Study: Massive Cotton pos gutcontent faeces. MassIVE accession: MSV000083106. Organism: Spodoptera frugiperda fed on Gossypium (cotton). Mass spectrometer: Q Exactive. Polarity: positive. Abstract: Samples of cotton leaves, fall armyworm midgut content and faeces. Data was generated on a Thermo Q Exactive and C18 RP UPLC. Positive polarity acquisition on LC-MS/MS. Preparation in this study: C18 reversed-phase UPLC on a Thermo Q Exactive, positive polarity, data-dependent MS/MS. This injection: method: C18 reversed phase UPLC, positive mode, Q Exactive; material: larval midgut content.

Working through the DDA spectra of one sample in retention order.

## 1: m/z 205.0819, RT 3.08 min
(59.0612 16.8) C2H7N2+, (72.0814 17.8) C4H10N+, (76.0400 41.3) C2H6NO2+, (84.0450 91.1) C4H6NO+, (128.9512 15.9), (147.0767 22.9) C5H11N2O3+, (163.9403 36.3), (186.9650 11.4), (187.0715 100.0) C7H11N2O4+, (205.0820 12.3) C7H13N2O5+ (precursor)
Interpretation: Ion C7H13N2O5+, likely [M+H]+ of C7H12N2O5; structure open. Likely class: Carboxylic acids and derivatives.
Ranked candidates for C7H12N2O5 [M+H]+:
  0.15 NC(CCC(=O)O)C(=O)NCC(=O)O
  0.07 glycyl-glutamate, NCC(=O)NC(CCC(=O)O)C(=O)O
  0.06 Glutamylglycine, NC(CCC(=O)NCC(=O)O)C(=O)O
  0.03 CC(O)C(NC(=O)C(N)C=O)C(=O)O (in silico)
  0.69 none of these

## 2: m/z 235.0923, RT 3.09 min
(60.0450 16.2) C2H6NO+, (74.0607 61.1) C3H8NO+, (84.0450 44.4) C4H6NO+, (106.0503 97.2) C3H8NO3+, (189.0184 14.2), (199.0710 16.4) C8H11N2O4+, (211.9273 12.5), (216.9506 25.0), (217.0820 100.0) C8H13N2O5+, (235.0923 17.4) C8H15N2O6+ (precursor)
Interpretation: Ion C8H15N2O6+, likely [M+H]+ of C8H14N2O6; structure open. Likely class: Carboxylic acids and derivatives.
Ranked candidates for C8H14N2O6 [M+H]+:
  0.28 H-glu-ser-oh, NC(CCC(=O)O)C(=O)NC(CO)C(=O)O
  0.06 NC(CCC(=O)NC(CO)C(=O)O)C(=O)O
  0.66 none of these

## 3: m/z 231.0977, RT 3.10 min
(74.0608 21.3) C3H8NO+, (84.0450 50.9) C4H6NO+, (99.0558 14.8) C4H7N2O+, (102.0553 11.1) C4H8NO2+, (120.0658 100.0) C4H10NO3+, (140.0710 15.3) C7H10NO2+, (169.0609 8.9) C7H9N2O3+, (203.0340 23.8), (213.0875 22.6) C9H13N2O4+, (231.0975 19.3) C9H15N2O5+ (precursor)
Interpretation: The ion is C9H15N2O5+. Likely class: Carboxylic acids and derivatives.

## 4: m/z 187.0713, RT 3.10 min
(70.0658 79.1) C4H8N+, (76.0400 25.3) C2H6NO2+, (84.0451 100.0) C4H6NO+, (105.9353 16.2), (116.9521 15.9), (119.9755 40.1), (128.9510 16.5), (163.9403 39.8), (181.9509 18.8), (187.0719 16.7) C7H11N2O4+ (precursor)
Interpretation: The ion is C7H11N2O4+. Likely class: Carboxylic acids and derivatives.
Ranked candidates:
  0.07 NC(CCC(=O)O)C(=O)NCC(=O)O as [M+H-H2O]+
  0.04 Pyroglutamylglycine, O=C(O)CNC(=O)C1CCC(O)=N1 as [M+H]+
  0.89 none of these

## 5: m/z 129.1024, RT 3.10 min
(59.0611 15.5) C2H7N2+, (70.0658 100.0) C4H8N+, (71.0498 28.2) C4H7O+, (111.0921 18.8) C6H11N2+, (129.1026 38.1) C6H13N2O+ (precursor)
Interpretation: Ion C6H13N2O+, likely [M+H]+ of C6H12N2O; structure open.
